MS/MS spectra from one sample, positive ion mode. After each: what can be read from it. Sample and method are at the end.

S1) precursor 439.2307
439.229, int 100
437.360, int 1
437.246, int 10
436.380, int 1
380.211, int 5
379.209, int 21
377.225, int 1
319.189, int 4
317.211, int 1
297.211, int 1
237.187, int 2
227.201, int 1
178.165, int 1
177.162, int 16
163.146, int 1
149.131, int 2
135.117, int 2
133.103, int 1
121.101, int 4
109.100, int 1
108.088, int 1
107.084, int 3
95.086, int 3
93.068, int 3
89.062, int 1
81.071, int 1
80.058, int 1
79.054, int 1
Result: C21H36NaO8+; most likely C21H36O8 as [M+Na]+. No structure assigned. Class: Carboxylic acids and derivatives. Observed at 241 s.
Peak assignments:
- 439.229 C21H36NaO8+ precursor
- 379.209 C21H31O6+ (loss of H5NaO2)
- 319.189 C19H27O4+
- 177.162 C13H21+
- 149.131 C11H17+
- 135.117 C10H15+
- 121.101 C9H13+
- 109.100 C8H13+
- 107.084 C8H11+
- 79.054 C6H7+

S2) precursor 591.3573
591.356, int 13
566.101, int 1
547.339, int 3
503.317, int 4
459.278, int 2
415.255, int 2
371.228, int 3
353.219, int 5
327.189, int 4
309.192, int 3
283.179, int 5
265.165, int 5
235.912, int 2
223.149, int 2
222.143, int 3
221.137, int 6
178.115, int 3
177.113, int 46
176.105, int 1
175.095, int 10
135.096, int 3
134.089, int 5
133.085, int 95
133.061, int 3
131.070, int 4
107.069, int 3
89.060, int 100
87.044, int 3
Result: C26H54O14, seen as [M+H]+; assigned to HO-PEG13-OH, OCCOCCOCCOCCOCCOCCOCCOCCOCCOCCOCCOCCOCCO. Class: Organooxygen compounds. Observed at 76 s.
Peak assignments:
- 591.356 C26H55O14+ precursor
- 221.137 C10H21O5+ (piece *CCOCCOCCOCCOCCO)
- 175.095 C8H15O4+
- 133.085 C6H13O3+ (piece *CCOCCOCCO)
- 89.060 C4H9O2+ (piece *CCOCCO)
Chance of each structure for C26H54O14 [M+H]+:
- 93% HO-PEG13-OH, OCCOCCOCCOCCOCCOCCOCCOCCOCCOCCOCCOCCOCCO
- 7% other

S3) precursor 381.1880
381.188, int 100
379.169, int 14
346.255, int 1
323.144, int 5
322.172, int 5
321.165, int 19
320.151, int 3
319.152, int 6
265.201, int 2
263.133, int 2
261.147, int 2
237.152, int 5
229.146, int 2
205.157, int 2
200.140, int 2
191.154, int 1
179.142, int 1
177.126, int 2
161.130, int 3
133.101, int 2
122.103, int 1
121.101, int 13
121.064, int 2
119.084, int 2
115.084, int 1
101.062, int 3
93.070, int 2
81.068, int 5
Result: C18H30NaO7+; most likely C18H30O7 as [M+Na]+. No structure assigned. Observed at 183 s.
Peak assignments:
- 381.188 C18H30NaO7+ precursor
- 323.144 C15H24NaO6+ (loss of C3H6O)
- 321.165 C16H26NaO5+ (loss of C2H4O2)
- 261.147 C16H21O3+
- 179.142 C12H19O+
- 177.126 C12H17O+
- 133.101 C10H13+
- 121.101 C9H13+
- 121.064 C8H9O+
- 93.070 C7H9+
Chance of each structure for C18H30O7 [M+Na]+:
- 15% 2-[6-(2,4-diacetyloxybutyl)-3-methyloxan-2-yl]ethyl acetate, CC(=O)OCCC(CC1CCC(C)C(CCOC(C)=O)O1)OC(C)=O
- 85% other

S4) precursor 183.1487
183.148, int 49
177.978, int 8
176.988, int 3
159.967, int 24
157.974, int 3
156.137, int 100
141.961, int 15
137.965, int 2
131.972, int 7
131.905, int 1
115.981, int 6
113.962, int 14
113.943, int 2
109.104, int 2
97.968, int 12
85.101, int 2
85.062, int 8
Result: C10H19N2O+; most likely C10H18N2O as [M+H]+. No structure assigned. Observed at 84 s.
Peak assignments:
- 183.148 C10H19N2O+ precursor
- 156.137 C9H18NO+ (loss of HCN)

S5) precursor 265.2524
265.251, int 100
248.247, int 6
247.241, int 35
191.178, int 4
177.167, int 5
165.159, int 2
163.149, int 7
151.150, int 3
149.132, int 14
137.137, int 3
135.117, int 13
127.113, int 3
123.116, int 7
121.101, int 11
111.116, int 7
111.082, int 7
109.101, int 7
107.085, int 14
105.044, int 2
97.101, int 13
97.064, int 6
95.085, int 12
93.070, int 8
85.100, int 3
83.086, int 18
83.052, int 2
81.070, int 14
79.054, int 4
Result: The ion is C18H33O+. Class: Fatty Acyls. Observed at 294 s.
Peak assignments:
- 265.251 C18H33O+ precursor
- 247.241 C18H31+ (loss of H2O)
- 191.178 C14H23+ (loss of C4H10O)
- 149.132 C11H17+
- 123.116 C9H15+
- 121.101 C9H13+
- 111.116 C8H15+
- 109.101 C8H13+
- 107.085 C8H11+
- 97.101 C7H13+
- 97.064 C6H9O+
- 95.085 C7H11+
- 93.070 C7H9+
- 83.086 C6H11+
- 81.070 C6H9+
- 79.054 C6H7+

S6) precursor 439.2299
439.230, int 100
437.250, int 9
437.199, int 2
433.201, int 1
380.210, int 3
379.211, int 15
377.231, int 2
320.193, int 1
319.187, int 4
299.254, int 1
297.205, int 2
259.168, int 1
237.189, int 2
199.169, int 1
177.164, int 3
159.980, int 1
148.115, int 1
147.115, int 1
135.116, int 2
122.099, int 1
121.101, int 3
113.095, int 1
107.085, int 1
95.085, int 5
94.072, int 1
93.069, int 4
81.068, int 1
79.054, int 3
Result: C21H36NaO8+; most likely C21H36O8 as [M+Na]+. No structure assigned. Class: Carboxylic acids and derivatives. Observed at 228 s.
Peak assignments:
- 439.230 C21H36NaO8+ precursor
- 379.211 C21H31O6+ (loss of H5NaO2)
- 319.187 C17H28NaO4+
- 297.205 C17H29O4+
- 199.169 C12H23O2+
- 135.116 C10H15+
- 121.101 C9H13+
- 113.095 C7H13O+
- 107.085 C8H11+
- 95.085 C7H11+
- 93.069 C7H9+
- 79.054 C6H7+

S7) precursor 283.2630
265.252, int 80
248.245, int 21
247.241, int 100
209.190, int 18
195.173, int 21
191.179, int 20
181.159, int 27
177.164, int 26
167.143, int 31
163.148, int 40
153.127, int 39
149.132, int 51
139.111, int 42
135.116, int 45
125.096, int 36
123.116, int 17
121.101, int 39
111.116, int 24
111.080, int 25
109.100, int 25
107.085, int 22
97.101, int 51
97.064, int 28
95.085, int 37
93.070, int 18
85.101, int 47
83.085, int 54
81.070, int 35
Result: The ion is C18H35O2+. May be an in-source fragment. Observed at 294 s.
Peak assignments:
- 265.252 C18H33O+ (loss of H2O)
- 247.241 C18H31+ (loss of 2 H2O)
- 209.190 C14H25O+ (loss of C4H10O)
- 195.173 C13H23O+ (loss of C5H12O)
- 181.159 C12H21O+
- 167.143 C11H19O+
- 153.127 C10H17O+
- 149.132 C11H17+
- 139.111 C9H15O+
- 135.116 C10H15+
- 125.096 C8H13O+
- 123.116 C9H15+
- 121.101 C9H13+
- 111.116 C8H15+
- 111.080 C7H11O+
- 109.100 C8H13+
- 107.085 C8H11+
- 97.101 C7H13+
- 97.064 C6H9O+
- 95.085 C7H11+
- 93.070 C7H9+
- 85.101 C6H13+
- 83.085 C6H11+
- 81.070 C6H9+

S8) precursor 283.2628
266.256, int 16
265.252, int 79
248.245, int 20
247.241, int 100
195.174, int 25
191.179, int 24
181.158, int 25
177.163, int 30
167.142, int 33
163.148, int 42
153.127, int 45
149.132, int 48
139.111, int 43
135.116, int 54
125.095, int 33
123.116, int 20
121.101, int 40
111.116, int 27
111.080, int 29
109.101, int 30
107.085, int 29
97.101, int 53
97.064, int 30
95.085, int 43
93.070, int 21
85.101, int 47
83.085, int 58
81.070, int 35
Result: The ion is C18H35O2+. May be an in-source fragment. Observed at 295 s.
Peak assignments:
- 265.252 C18H33O+ (loss of H2O)
- 247.241 C18H31+ (loss of 2 H2O)
- 195.174 C13H23O+ (loss of C5H12O)
- 181.158 C12H21O+
- 167.142 C11H19O+
- 153.127 C10H17O+
- 149.132 C11H17+
- 139.111 C9H15O+
- 135.116 C10H15+
- 125.095 C8H13O+
- 123.116 C9H15+
- 121.101 C9H13+
- 111.116 C8H15+
- 111.080 C7H11O+
- 109.101 C8H13+
- 107.085 C8H11+
- 97.101 C7H13+
- 97.064 C6H9O+
- 95.085 C7H11+
- 93.070 C7H9+
- 85.101 C6H13+
- 83.085 C6H11+
- 81.070 C6H9+

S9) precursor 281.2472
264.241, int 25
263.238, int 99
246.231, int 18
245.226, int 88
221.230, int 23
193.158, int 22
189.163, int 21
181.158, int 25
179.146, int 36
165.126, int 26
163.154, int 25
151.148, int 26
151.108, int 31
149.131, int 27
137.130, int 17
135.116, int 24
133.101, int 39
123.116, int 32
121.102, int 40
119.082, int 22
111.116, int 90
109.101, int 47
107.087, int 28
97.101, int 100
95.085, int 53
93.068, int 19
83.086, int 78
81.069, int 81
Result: The ion is C18H33O2+. Class: Fatty Acyls. Observed at 268 s.
Peak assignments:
- 245.226 C18H29+ (loss of 2 H2O)
- 193.158 C13H21O+ (loss of C5H12O)
- 181.158 C12H21O+
- 165.126 C11H17O+
- 151.148 C11H19+
- 135.116 C10H15+
- 133.101 C10H13+
- 123.116 C9H15+
- 111.116 C8H15+
- 109.101 C8H13+
- 97.101 C7H13+
- 95.085 C7H11+
- 83.086 C6H11+
- 81.069 C6H9+

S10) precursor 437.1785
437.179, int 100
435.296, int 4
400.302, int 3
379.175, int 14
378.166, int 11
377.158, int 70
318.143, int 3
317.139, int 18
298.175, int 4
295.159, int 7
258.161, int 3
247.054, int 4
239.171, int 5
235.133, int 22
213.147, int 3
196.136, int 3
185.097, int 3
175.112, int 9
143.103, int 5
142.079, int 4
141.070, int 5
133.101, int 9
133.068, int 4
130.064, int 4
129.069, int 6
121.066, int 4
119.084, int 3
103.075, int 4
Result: C20H30NaO9+; most likely C20H30O9 as [M+Na]+. No structure assigned. Class: Carboxylic acids and derivatives. Observed at 170 s.
Peak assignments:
- 437.179 C20H30NaO9+ precursor
- 379.175 C20H27O7+ (loss of H3NaO2)
- 378.166 C20H26O7+•
- 377.158 C20H25O7+ (loss of H5NaO2)
- 213.147 C12H21O3+
- 175.112 C12H15O+
- 141.070 C11H9+
- 133.101 C10H13+
- 129.069 C10H9+
- 103.075 C5H11O2+
Chance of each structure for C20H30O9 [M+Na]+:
- 11% C=C(CCOC(C)=O)CC1CC(OC(C)=O)C(OC(C)=O)C(CCOC(C)=O)O1
- 9% CC(=O)OC(C)CC(CC(CC1CC2CC(CC(=O)O2)O1)OC(C)=O)OC(C)=O (in silico)
- 5% CC(=O)OC(C)CC(CC(CC1CC(OC(C)=O)C=CO1)OC(C)=O)OC(C)=O (in silico)
- 4% C=CC(CC(COC(C)=O)OC(C)=O)OC(C=C)CC(COC(C)=O)OC(C)=O
- 71% other

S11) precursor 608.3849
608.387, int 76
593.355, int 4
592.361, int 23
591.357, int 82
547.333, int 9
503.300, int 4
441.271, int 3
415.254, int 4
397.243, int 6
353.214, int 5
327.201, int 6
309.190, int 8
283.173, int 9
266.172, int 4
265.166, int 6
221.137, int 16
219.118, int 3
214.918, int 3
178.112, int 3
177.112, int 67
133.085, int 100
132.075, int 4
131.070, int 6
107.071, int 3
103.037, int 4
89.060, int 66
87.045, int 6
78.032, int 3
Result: Tentative: HO-PEG13-OH (C26H54O14, [M+NH4]+), OCCOCCOCCOCCOCCOCCOCCOCCOCCOCCOCCOCCOCCO, or a close isomer. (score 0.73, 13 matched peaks). Observed at 74 s.
Peak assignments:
- 608.387 C26H58NO14+ precursor
- 221.137 C10H21O5+
- 177.112 C8H17O4+
- 133.085 C6H13O3+
- 89.060 C4H9O2+

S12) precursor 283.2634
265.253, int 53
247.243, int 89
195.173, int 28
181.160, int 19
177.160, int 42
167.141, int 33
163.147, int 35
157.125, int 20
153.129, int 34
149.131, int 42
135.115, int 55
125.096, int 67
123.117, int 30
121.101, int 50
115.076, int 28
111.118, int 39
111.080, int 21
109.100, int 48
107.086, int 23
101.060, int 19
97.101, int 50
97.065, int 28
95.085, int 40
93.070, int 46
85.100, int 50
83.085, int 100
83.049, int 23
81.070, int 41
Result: The ion is C18H35O2+. May be an in-source fragment. Observed at 292 s.
Peak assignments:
- 195.173 C13H23O+ (loss of C5H12O)
- 149.131 C11H17+
- 125.096 C8H13O+
- 121.101 C9H13+
- 115.076 C6H11O2+
- 111.080 C7H11O+
- 109.100 C8H13+
- 101.060 C5H9O2+
- 97.101 C7H13+
- 97.065 C6H9O+
- 95.085 C7H11+
- 93.070 C7H9+
- 85.100 C6H13+
- 83.085 C6H11+
- 83.049 C5H7O+
- 81.070 C6H9+

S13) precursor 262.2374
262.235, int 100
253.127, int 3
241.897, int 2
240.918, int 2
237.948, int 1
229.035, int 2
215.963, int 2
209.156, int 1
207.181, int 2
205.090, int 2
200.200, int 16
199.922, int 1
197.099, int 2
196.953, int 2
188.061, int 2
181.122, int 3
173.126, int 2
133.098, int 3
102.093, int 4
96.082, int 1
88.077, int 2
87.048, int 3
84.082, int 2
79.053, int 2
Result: Unassigned. Observed at 147 s.

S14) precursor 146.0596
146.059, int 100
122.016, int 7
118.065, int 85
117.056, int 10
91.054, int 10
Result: The ion is C9H8NO+. Observed at 143 s.
Peak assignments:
- 146.059 C9H8NO+ precursor
- 118.065 C8H8N+ (loss of CO)
- 117.056 C8H7N+•
- 91.054 C7H7+ (loss of C2HNO)

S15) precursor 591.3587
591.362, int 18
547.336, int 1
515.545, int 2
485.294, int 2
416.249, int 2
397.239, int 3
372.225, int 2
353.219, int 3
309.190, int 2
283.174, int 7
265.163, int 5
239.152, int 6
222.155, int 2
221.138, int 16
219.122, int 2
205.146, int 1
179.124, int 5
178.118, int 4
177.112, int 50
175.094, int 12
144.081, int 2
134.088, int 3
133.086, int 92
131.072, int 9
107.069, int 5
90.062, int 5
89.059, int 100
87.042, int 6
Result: Level 3: C26H54O14 | [M+H]+ | HO-PEG13-OH or isomer | OCCOCCOCCOCCOCCOCCOCCOCCOCCOCCOCCOCCOCCO. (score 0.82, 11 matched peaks) Co-elutes with S11, which gives this ion as a fragment: possibly formed in the source. Observed at 74 s.
Peak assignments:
- 591.362 C26H55O14+ precursor
- 265.163 C12H25O6+
- 221.138 C10H21O5+
- 177.112 C8H17O4+
- 133.086 C6H13O3+
- 89.059 C4H9O2+

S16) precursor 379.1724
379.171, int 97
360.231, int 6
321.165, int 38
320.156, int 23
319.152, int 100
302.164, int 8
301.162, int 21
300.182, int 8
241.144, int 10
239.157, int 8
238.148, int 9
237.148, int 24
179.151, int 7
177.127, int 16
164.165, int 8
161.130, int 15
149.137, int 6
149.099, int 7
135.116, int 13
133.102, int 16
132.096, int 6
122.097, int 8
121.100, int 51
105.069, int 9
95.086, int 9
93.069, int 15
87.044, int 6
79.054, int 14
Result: C18H28NaO7+; most likely C18H28O7 as [M+Na]+. No structure assigned. Observed at 182 s.
Peak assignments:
- 379.171 C18H28NaO7+ precursor
- 319.152 C18H23O5+ (loss of H5NaO2)
- 237.148 C14H21O3+
- 177.127 C12H17O+
- 135.116 C10H15+
- 121.100 C9H13+
- 105.069 C8H9+
- 95.086 C7H11+
- 93.069 C7H9+
- 87.044 C4H7O2+
- 79.054 C6H7+

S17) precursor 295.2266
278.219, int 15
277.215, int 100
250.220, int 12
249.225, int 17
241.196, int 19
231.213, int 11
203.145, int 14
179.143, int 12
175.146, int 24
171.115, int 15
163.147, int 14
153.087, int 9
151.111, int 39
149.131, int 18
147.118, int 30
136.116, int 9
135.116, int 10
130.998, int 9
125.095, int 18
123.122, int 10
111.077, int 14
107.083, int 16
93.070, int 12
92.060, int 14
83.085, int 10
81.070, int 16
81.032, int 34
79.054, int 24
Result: The ion is C18H31O3+. Observed at 277 s.
Peak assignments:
- 277.215 C18H29O2+ (loss of H2O)
- 179.143 C12H19O+
- 163.147 C12H19+
- 151.111 C10H15O+
- 149.131 C11H17+
- 135.116 C10H15+
- 125.095 C8H13O+
- 93.070 C7H9+
- 83.085 C6H11+
- 81.070 C6H9+
- 79.054 C6H7+

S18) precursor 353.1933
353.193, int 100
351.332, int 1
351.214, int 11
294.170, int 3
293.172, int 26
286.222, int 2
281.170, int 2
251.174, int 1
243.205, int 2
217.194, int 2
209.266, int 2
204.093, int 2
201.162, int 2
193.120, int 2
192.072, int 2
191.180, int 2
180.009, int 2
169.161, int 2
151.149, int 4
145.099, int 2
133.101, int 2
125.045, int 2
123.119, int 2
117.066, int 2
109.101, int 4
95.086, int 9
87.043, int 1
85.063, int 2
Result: The ion is C17H30NaO6+. Observed at 226 s.
Peak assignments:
- 353.193 C17H30NaO6+ precursor
- 293.172 C15H26NaO4+ (loss of C2H4O2)
- 217.194 C16H25+
- 193.120 C10H18NaO2+
- 133.101 C10H13+
- 125.045 C3H9O5+
- 109.101 C8H13+
- 95.086 C7H11+

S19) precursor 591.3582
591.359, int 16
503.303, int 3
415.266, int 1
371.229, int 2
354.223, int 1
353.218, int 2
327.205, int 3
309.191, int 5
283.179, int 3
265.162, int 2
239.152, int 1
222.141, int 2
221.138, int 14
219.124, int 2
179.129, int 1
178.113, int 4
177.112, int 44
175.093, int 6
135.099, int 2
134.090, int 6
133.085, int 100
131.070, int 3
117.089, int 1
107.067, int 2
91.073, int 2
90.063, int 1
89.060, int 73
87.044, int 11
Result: HO-PEG13-OH, C26H54O14, [M+H]+, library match (level 2). SMILES OCCOCCOCCOCCOCCOCCOCCOCCOCCOCCOCCOCCOCCO. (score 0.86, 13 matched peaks). Observed at 75 s.
Peak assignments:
- 591.359 C26H55O14+ precursor
- 221.138 C10H21O5+ (piece *CCOCCOCCOCCOCCO)
- 177.112 C8H17O4+ (piece *CCOCCOCCOCCO)
- 133.085 C6H13O3+ (piece *CCOCCOCCO)
- 131.070 C6H11O3+
- 89.060 C4H9O2+ (piece *CCOCCO)
- 87.044 C4H7O2+

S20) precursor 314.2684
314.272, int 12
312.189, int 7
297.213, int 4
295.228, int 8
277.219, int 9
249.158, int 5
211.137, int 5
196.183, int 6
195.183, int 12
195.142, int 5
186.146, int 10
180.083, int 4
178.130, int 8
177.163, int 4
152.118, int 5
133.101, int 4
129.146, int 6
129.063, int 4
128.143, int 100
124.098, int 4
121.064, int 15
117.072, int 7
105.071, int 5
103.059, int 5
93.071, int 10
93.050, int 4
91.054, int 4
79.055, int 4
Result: The ion is C18H36NO3+. Observed at 190 s.
Peak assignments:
- 133.101 C10H13+
- 128.143 C8H18N+
- 121.064 C8H9O+
- 91.054 C7H7+

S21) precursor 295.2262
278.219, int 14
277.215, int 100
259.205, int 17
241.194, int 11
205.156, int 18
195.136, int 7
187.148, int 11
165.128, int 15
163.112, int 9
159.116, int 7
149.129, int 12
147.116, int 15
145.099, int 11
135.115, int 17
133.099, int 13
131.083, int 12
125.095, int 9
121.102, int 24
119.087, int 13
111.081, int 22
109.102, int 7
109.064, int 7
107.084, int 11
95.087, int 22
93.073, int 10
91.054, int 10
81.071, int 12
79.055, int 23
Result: The ion is C18H31O3+. Observed at 264 s.
Peak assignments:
- 277.215 C18H29O2+ (loss of H2O)
- 259.205 C18H27O+ (loss of 2 H2O)
- 241.194 C18H25+ (loss of 3 H2O)
- 165.128 C11H17O+
- 163.112 C11H15O+
- 159.116 C12H15+
- 147.116 C11H15+
- 125.095 C8H13O+
- 121.102 C9H13+
- 111.081 C7H11O+
- 109.064 C7H9O+
- 91.054 C7H7+

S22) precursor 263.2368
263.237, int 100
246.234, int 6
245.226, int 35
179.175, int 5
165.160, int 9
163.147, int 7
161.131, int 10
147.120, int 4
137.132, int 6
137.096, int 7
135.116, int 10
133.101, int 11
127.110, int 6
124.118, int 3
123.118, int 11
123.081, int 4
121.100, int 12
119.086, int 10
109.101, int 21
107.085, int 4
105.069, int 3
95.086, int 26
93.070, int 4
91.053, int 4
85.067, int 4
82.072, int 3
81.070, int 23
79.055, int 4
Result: The ion is C18H31O+. Class: Fatty Acyls. Observed at 270 s.
Peak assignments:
- 263.237 C18H31O+ precursor
- 246.234 C18H30+•
- 245.226 C18H29+ (loss of H2O)
- 163.147 C12H19+
- 161.131 C12H17+
- 137.132 C10H17+
- 137.096 C9H13O+
- 135.116 C10H15+
- 133.101 C10H13+
- 119.086 C9H11+
- 109.101 C8H13+
- 107.085 C8H11+
- 105.069 C8H9+
- 95.086 C7H11+
- 93.070 C7H9+
- 81.070 C6H9+
- 79.055 C6H7+

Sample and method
Sample origin: Homo sapiens
Mass spectrometer: maXis
Run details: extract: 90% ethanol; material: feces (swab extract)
Dataset: AMG 500 09202016
Tags: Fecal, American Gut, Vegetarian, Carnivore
